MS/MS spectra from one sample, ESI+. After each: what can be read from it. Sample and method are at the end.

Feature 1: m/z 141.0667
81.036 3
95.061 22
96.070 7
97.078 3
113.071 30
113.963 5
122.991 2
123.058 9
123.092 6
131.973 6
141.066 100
C6H9N2O2+; most likely C6H8N2O2 as [M+H]+. No structure assigned. Retention time: 0.6 min.
Peak assignments: 95.061 C5H7N2+ (loss of CH2O2) | 113.071 C5H9N2O+ (loss of CO) | 141.066 C6H9N2O2+ (precursor)

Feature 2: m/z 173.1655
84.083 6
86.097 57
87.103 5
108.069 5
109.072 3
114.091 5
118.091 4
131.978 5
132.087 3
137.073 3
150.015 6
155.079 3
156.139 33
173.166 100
C9H21N2O+; most likely C9H20N2O as [M+H]+. No structure assigned. Retention time: 0.6 min.
Peak assignments: 86.097 C5H12N+ (loss of C4H9NO) | 114.091 C6H12NO+ (loss of C3H9N) | 156.139 C9H18NO+ (loss of NH3) | 173.166 C9H21N2O+ (precursor)

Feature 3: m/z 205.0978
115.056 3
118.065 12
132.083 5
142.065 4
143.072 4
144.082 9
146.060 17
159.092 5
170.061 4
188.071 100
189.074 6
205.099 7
C11H12N2O2, seen as [M+H]+. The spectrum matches Tryptophan, c1ccc2[nH]cc(CC(N)C(=O)O)c2c1 (MSI level 2). Alternative with the same formula: O=C(O)CNCc1c[nH]c2ccccc12. (Indoles and derivatives). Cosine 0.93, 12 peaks. Retention time: 1.1 min.
Peak assignments: 118.065 C8H8N+ (loss of C3H5NO2) | 142.065 C10H8N+ (loss of CH5NO2) | 144.082 C10H10N+ (loss of CH3NO2) | 146.060 C9H8NO+ (loss of C2H5NO) | 159.092 C10H11N2+ (loss of CH2O2) | 170.061 C11H8NO+ (loss of H2O + NH3) | 188.071 C11H10NO2+ (loss of NH3) | 205.099 C11H13N2O2+ (precursor)

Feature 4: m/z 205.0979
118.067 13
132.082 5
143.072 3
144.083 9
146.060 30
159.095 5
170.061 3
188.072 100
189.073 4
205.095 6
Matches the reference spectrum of Tryptophan. Formula C11H12N2O2, ion [M+H]+, structure c1ccc2[nH]cc(CC(N)C(=O)O)c2c1. The isomer O=C(O)CNCc1c[nH]c2ccccc12 fits about as well. (Organoheterocyclic compounds > Indoles and derivatives). Retention time: 1.1 min.
Peak assignments: 132.082 C9H10N+ (loss of C2H3NO2) | 144.083 C10H10N+ (loss of CH3NO2) | 170.061 C11H8NO+ (loss of H2O + NH3) | 188.072 C11H10NO2+ (loss of NH3)

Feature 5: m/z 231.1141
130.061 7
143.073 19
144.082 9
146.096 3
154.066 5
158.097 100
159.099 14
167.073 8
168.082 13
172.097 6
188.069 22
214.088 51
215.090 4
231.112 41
Formula C13H14N2O2, ion [M+H]+. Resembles Tetrahydroharman-3-carboxylic acid (CC1NC(C(=O)O)Cc2c1[nH]c1ccccc21) but not peak for peak; possibly an isomer. (Alkaloids and derivatives / Harmala alkaloids). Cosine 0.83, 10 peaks. Retention time: 1.7 min.
Peak assignments: 143.073 C10H9N+• | 144.082 C10H10N+ (loss of C3H5NO2) | 154.066 C11H8N+ (loss of C2H7NO2) | 158.097 C11H12N+ (loss of C2H3NO2) | 168.082 C12H10N+ (loss of CH5NO2) | 214.088 C13H12NO2+ (loss of NH3) | 231.112 C13H15N2O2+ (precursor)

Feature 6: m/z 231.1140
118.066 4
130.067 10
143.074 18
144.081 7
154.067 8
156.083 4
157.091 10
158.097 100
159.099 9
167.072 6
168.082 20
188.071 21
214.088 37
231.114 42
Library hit: Tetrahydroharman-3-carboxylic acid; C13H14N2O2; [M+H]+; CC1NC(C(=O)O)Cc2c1[nH]c1ccccc21. Class: Alkaloids and derivatives > Harmala alkaloids. Retention time: 2.0 min.
Peak assignments: 118.066 C8H8N+ | 143.074 C10H9N+• | 144.081 C10H10N+ (loss of C3H5NO2) | 154.067 C11H8N+ (loss of C2H7NO2) | 158.097 C11H12N+ (loss of C2H3NO2) | 168.082 C12H10N+ (loss of CH5NO2) | 188.071 C11H10NO2+ (loss of C2H5N) | 214.088 C13H12NO2+ (loss of NH3) | 231.114 C13H15N2O2+ (precursor)

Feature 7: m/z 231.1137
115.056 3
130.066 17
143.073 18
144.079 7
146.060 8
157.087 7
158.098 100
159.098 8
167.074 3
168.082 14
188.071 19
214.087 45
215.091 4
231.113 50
C13H14N2O2, seen as [M+H]+. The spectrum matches Tetrahydroharman-3-carboxylic acid, C1c2c([nH]c3ccccc23)C(C)NC1C(=O)O (MSI level 2). (Harmala alkaloids). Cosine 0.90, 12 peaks. Retention time: 2.1 min.
Peak assignments: 130.066 C9H8N+ indolylmethyl (quinolinium) | 143.073 C10H9N+• | 158.098 C11H12N+ (loss of C2H3NO2) | 168.082 C12H10N+ (loss of CH5NO2) | 188.071 C11H10NO2+ (loss of C2H5N) | 214.087 C13H12NO2+ (loss of NH3) | 231.113 C13H15N2O2+ (precursor)

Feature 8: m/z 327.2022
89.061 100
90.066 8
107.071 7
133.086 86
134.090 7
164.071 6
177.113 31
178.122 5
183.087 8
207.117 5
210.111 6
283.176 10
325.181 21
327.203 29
[M+H]+ of C14H30O8: heptaethylene glycol, OCCOCCOCCOCCOCCOCCOCCO, or an isomer much like it. Likely class: Organooxygen compounds. Retention time: 2.3 min.
Ranked candidates for C14H30O8 [M+H]+: heptaethylene glycol, OCCOCCOCCOCCOCCOCCOCCO, p=46% | something else, p=54%
Peak assignments: 89.061 C4H9O2+ | 107.071 C4H11O3+ | 133.086 C6H13O3+ | 177.113 C8H17O4+ | 183.087 C6H15O6+ | 283.176 C12H27O7+ (loss of C2H4O) | 327.203 C14H31O8+ (precursor)

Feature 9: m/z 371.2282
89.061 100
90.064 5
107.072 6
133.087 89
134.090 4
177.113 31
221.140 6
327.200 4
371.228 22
The ion is C16H35O9+. Likely class: Organooxygen compounds. Retention time: 2.4 min.
Peak assignments: 89.061 C4H9O2+ | 133.087 C6H13O3+ | 177.113 C8H17O4+ | 221.140 C10H21O5+ | 371.228 C16H35O9+ (precursor)

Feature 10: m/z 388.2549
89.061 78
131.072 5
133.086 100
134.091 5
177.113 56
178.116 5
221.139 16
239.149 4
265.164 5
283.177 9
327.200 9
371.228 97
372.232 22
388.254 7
Octaethylene glycol, OCCOCCOCCOCCOCCOCCOCCOCCO; C16H34O9, [M+NH4]+. No standard was run. Likely class: Organooxygen compounds. Retention time: 2.4 min.
Ranked candidates for C16H34O9 [M+NH4]+: Octaethylene glycol, OCCOCCOCCOCCOCCOCCOCCOCCO, p=90% | something else, p=10%
Peak assignments: 89.061 C4H9O2+ | 131.072 C6H11O3+ | 133.086 C6H13O3+ | 177.113 C8H17O4+ | 283.177 C12H27O7+ | 371.228 C16H35O9+ (loss of NH3) | 388.254 C16H38NO9+ (precursor)

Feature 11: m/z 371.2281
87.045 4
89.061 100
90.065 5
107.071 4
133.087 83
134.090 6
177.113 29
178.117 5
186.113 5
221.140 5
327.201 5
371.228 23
Octaethylene glycol, OCCOCCOCCOCCOCCOCCOCCOCCO; C16H34O9, [M+H]+. No standard was run. Likely class: Organooxygen compounds. Retention time: 2.4 min.
Ranked candidates for C16H34O9 [M+H]+: Octaethylene glycol, OCCOCCOCCOCCOCCOCCOCCOCCO, p=91% | something else, p=9%
Peak assignments: 87.045 C4H7O2+ | 89.061 C4H9O2+ | 107.071 C4H11O3+ | 133.087 C6H13O3+ | 177.113 C8H17O4+ | 221.140 C10H21O5+ | 371.228 C16H35O9+ (precursor)

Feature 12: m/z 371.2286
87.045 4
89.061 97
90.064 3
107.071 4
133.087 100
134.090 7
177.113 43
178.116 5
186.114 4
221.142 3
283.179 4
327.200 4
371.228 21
The ion is C16H35O9+. Likely class: Organooxygen compounds. Retention time: 2.4 min.
Peak assignments: 89.061 C4H9O2+ | 107.071 C4H11O3+ | 133.087 C6H13O3+ | 177.113 C8H17O4+ | 371.228 C16H35O9+ (precursor)

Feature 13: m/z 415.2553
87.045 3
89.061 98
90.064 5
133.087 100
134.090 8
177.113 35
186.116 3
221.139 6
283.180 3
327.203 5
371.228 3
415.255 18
[M+H]+ of Nonaethylene glycol (C18H38O10); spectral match. O(CCOCCO)CCOCCOCCOCCOCCOCCOCCO. Belongs to Organooxygen compounds. Retention time: 2.4 min.
Peak assignments: 87.045 C4H7O2+ | 89.061 C4H9O2+ | 133.087 C6H13O3+ | 177.113 C8H17O4+ | 221.139 C10H21O5+ | 327.203 C14H31O8+ (loss of C4H8O2) | 371.228 C16H35O9+ (loss of C2H4O) | 415.255 C18H39O10+ (precursor)

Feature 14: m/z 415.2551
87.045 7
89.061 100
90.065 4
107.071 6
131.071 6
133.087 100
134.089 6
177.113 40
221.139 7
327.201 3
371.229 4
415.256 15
[M+H]+, C18H38O10, OCCOCCOCCOCCOCCOCCOCCOCCOCCO, Nonaethylene glycol [level 2]. (Organic oxygen compounds > Organooxygen compounds). Retention time: 2.4 min.
Peak assignments: 87.045 C4H7O2+ | 89.061 C4H9O2+ | 107.071 C4H11O3+ | 131.071 C6H11O3+ | 133.087 C6H13O3+ | 177.113 C8H17O4+ | 221.139 C10H21O5+ | 371.229 C16H35O9+ (loss of C2H4O) | 415.256 C18H39O10+ (precursor)

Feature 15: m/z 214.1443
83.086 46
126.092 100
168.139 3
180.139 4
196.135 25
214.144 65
The ion is C11H20NO3+. Retention time: 2.5 min.
Peak assignments: 83.086 C6H11+ | 126.092 C7H12NO+ (loss of C4H8O2) | 196.135 C11H18NO2+ (loss of H2O) | 214.144 C11H20NO3+ (precursor)

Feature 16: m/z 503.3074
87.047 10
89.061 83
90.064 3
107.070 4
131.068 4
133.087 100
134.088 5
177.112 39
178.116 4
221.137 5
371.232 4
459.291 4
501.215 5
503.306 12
undecaethylene glycol, C22H46O12, [M+H]+, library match (level 2). SMILES OCCOCCOCCOCCOCCOCCOCCOCCOCCOCCOCCO. Compound class: Organooxygen compounds. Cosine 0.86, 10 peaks. Retention time: 2.6 min.
Peak assignments: 89.061 C4H9O2+ | 133.087 C6H13O3+ | 503.306 C22H47O12+ (precursor)

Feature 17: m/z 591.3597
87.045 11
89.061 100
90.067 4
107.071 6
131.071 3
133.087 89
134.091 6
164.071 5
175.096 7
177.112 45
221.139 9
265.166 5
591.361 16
Formula C26H54O14, ion [M+H]+. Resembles HO-PEG13-OH (OCCOCCOCCOCCOCCOCCOCCOCCOCCOCCOCCOCCOCCO) but not peak for peak; possibly an isomer. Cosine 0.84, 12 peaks. Retention time: 2.6 min.
Peak assignments: 87.045 C4H7O2+ | 89.061 C4H9O2+ | 131.071 C6H11O3+ | 133.087 C6H13O3+ | 177.112 C8H17O4+ | 221.139 C10H21O5+ | 265.166 C12H25O6+ | 591.361 C26H55O14+ (precursor)

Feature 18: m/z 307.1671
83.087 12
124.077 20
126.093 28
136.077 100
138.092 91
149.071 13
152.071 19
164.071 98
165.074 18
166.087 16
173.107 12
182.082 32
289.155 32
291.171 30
The ion is C16H23N2O4+. Retention time: 2.6 min.
Peak assignments: 124.077 C7H10NO+ | 126.093 C7H12NO+ | 136.077 C8H10NO+ | 138.092 C8H12NO+ | 149.071 C8H9N2O+ | 152.071 C8H10NO2+ | 164.071 C9H10NO2+ | 166.087 C9H12NO2+ | 173.107 C11H13N2+ | 182.082 C9H12NO3+ | 289.155 C16H21N2O3+ (loss of H2O)

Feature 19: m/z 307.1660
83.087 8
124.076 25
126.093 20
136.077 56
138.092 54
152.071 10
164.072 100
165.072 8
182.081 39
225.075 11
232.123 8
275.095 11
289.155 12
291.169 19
The ion is C16H23N2O4+. Retention time: 2.6 min.
Peak assignments: 83.087 C6H11+ | 124.076 C7H10NO+ | 126.093 C7H12NO+ | 136.077 C8H10NO+ | 138.092 C8H12NO+ | 152.071 C8H10NO2+ | 164.072 C9H10NO2+ | 289.155 C16H21N2O3+ (loss of H2O)

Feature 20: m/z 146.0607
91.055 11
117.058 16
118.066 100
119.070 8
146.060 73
The ion is C9H8NO+. Retention time: 2.7 min.
Peak assignments: 91.055 C7H7+ (loss of C2HNO) | 117.058 C8H7N+• | 118.066 C8H8N+ (loss of CO) | 146.060 C9H8NO+ (precursor)

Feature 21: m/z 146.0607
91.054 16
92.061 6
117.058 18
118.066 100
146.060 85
The ion is C9H8NO+. Retention time: 2.7 min.
Peak assignments: 91.054 C7H7+ (loss of C2HNO) | 117.058 C8H7N+• | 118.066 C8H8N+ (loss of CO) | 146.060 C9H8NO+ (precursor)

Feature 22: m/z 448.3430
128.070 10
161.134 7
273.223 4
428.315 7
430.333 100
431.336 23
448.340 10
The ion is C27H46NO4+. Likely class: Steroids and steroid derivatives. Retention time: 3.1 min.
Peak assignments: 161.134 C12H17+ | 273.223 C19H29O+ | 430.333 C27H44NO3+ (loss of H2O) | 448.340 C27H46NO4+ (precursor)

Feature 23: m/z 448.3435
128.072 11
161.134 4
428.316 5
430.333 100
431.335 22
The ion is C27H46NO4+. Likely class: Steroids and steroid derivatives. Retention time: 3.1 min.
Peak assignments: 128.072 C6H10NO2+ | 430.333 C27H44NO3+ (loss of H2O)

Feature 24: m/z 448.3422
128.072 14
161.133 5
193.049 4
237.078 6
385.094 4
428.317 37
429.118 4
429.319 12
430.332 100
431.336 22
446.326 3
The ion is C27H46NO4+. Likely class: Steroids and steroid derivatives. Retention time: 3.2 min.
Peak assignments: 128.072 C6H10NO2+ | 161.133 C12H17+ | 430.332 C27H44NO3+ (loss of H2O)

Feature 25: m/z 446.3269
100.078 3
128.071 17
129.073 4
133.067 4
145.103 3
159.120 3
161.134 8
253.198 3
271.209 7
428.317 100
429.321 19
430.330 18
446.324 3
The ion is C27H44NO4+. Likely class: Steroids and steroid derivatives. Retention time: 3.2 min.
Peak assignments: 128.071 C6H10NO2+ | 271.209 C19H27O+ | 428.317 C27H42NO3+ (loss of H2O)

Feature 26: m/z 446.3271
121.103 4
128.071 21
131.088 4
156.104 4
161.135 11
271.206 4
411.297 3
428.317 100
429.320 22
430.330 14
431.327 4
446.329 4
The ion is C27H44NO4+. Likely class: Steroids and steroid derivatives. Retention time: 3.3 min.
Peak assignments: 128.071 C6H10NO2+ | 271.206 C19H27O+ | 428.317 C27H42NO3+ (loss of H2O) | 446.329 C27H44NO4+ (precursor)

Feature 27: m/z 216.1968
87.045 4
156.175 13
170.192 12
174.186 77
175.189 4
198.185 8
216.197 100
C12H26NO2+; most likely C12H25NO2 as [M+H]+. No structure assigned. Likely class: Carboxylic acids and derivatives. Retention time: 3.4 min.
Ranked candidates for C12H25NO2 [M+H]+: CCCCCCCCN(CCO)C(C)=O (in silico), p=20% | something else, p=80%
Peak assignments: 87.045 C4H7O2+ | 156.175 C10H22N+ (loss of C2H4O2) | 170.192 C11H24N+ (loss of CH2O2) | 174.186 C10H24NO+ (loss of C2H2O) | 216.197 C12H26NO2+ (precursor)

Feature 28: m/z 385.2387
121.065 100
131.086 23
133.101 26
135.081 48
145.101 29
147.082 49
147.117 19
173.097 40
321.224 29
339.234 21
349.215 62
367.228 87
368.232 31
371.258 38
C24H33O4+; most likely C24H32O4 as [M+H]+. No structure assigned. Retention time: 3.4 min.
Ranked candidates for C24H32O4 [M+H]+: CC(CCC(=O)O)C1CCC2C3CCC4=CC(=O)C=CC4(C)C3CC(=O)C12C, p=29% | CC12C=CC(=O)C=C1CCC1C2CCC2(C)C1C1CCC1C2(O)CCC(=O)O, p=7% | something else, p=64%
Peak assignments: 121.065 C8H9O+ | 131.086 C10H11+ | 133.101 C10H13+ | 135.081 C9H11O+ | 145.101 C11H13+ | 147.082 C10H11O+ | 147.117 C11H15+ | 173.097 C12H13O+ | 321.224 C23H29O+ (loss of CH2O2 + H2O) | 339.234 C23H31O2+ (loss of CH2O2) | 367.228 C24H31O3+ (loss of H2O)

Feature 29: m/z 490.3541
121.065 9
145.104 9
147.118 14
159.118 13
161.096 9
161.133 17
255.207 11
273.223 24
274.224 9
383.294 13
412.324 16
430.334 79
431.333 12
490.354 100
C29H48NO5+; most likely C29H47NO5 as [M+H]+. No structure assigned. Likely class: Steroids and steroid derivatives. Retention time: 3.5 min.
Ranked candidates for C29H47NO5 [M+H]+: CC(=O)OC1CC(CO)CNC12OC1CC3C4CCC5CC(O)CCC5(C)C4CCC3(C)C1C2C (in silico), p=15% | CC(=O)OC1CCC2(C)C(CCC3C2CCC2(C)C3CC3OC4(NCC(CO)CC4O)C(C)C32)C1 (in silico), p=3% | something else, p=82%
Peak assignments: 121.065 C8H9O+ | 147.118 C11H15+ | 159.118 C12H15+ | 161.096 C11H13O+ | 161.133 C12H17+ | 273.223 C19H29O+ | 412.324 C27H42NO2+ (loss of C2H6O3) | 430.334 C27H44NO3+ (loss of C2H4O2) | 490.354 C29H48NO5+ (precursor)

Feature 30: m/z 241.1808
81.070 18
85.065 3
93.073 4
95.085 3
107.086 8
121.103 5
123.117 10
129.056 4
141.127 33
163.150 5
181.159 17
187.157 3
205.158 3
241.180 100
The ion is C14H25O3+. Retention time: 3.6 min.
Peak assignments: 81.070 C6H9+ | 85.065 C5H9O+ | 107.086 C8H11+ | 121.103 C9H13+ | 123.117 C9H15+ | 129.056 C6H9O3+ | 141.127 C9H17O+ | 163.150 C12H19+ (loss of C2H6O3) | 181.159 C12H21O+ (loss of C2H4O2) | 241.180 C14H25O3+ (precursor)

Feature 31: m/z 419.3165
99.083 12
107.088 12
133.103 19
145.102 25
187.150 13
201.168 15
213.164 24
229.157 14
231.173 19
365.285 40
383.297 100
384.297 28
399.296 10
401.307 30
The ion is C26H43O4+. Likely class: Steroids and steroid derivatives. Retention time: 3.6 min.
Peak assignments: 133.103 C10H13+ | 145.102 C11H13+ | 187.150 C14H19+ | 213.164 C16H21+ | 365.285 C26H37O+ (loss of 3 H2O) | 383.297 C26H39O2+ (loss of 2 H2O) | 401.307 C26H41O3+ (loss of H2O)

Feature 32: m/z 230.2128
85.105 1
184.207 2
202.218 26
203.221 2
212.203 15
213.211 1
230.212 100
C13H28NO2+; most likely C13H27NO2 as [M+H]+. No structure assigned. Retention time: 3.9 min.
Peak assignments: 184.207 C12H26N+ (loss of CH2O2) | 202.218 C12H28NO+ (loss of CO) | 212.203 C13H26NO+ (loss of H2O) | 230.212 C13H28NO2+ (precursor)

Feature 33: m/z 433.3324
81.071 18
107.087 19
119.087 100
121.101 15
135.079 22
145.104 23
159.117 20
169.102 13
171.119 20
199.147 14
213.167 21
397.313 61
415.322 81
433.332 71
The ion is C27H45O4+. Likely class: Steroids and steroid derivatives. Retention time: 3.9 min.
Ranked candidates: Calcitetrol, C=C1C(=CC=C2CCCC3(C)C2CCC3C(C)CCC(O)C(C)(C)O)CC(O)CC1O as [M+H]+, p=7% | trihydroxycholestanoic acid, CC(CCCC(C)C1CCC2C3C(O)CC4CC(O)CCC4(C)C3CC(O)C12C)C(=O)O as [M+H-H2O]+, p=5% | CC(CO)CCC1OC2CC3C4CCC5CC(O)CCC5(C)C4CC(=O)C3(C)C2C1C as [M+H]+, p=3% | something else, p=85%
Peak assignments: 81.071 C6H9+ | 107.087 C8H11+ | 119.087 C9H11+ | 121.101 C9H13+ | 169.102 C13H13+ | 171.119 C13H15+ | 397.313 C27H41O2+ (loss of 2 H2O) | 415.322 C27H43O3+ (loss of H2O) | 433.332 C27H45O4+ (precursor)

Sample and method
Species: Homo sapiens
Acquired on: maXis
Extract: 90% ethanol
Material: feces (swab extract)
Dataset: AMG 500 09202016
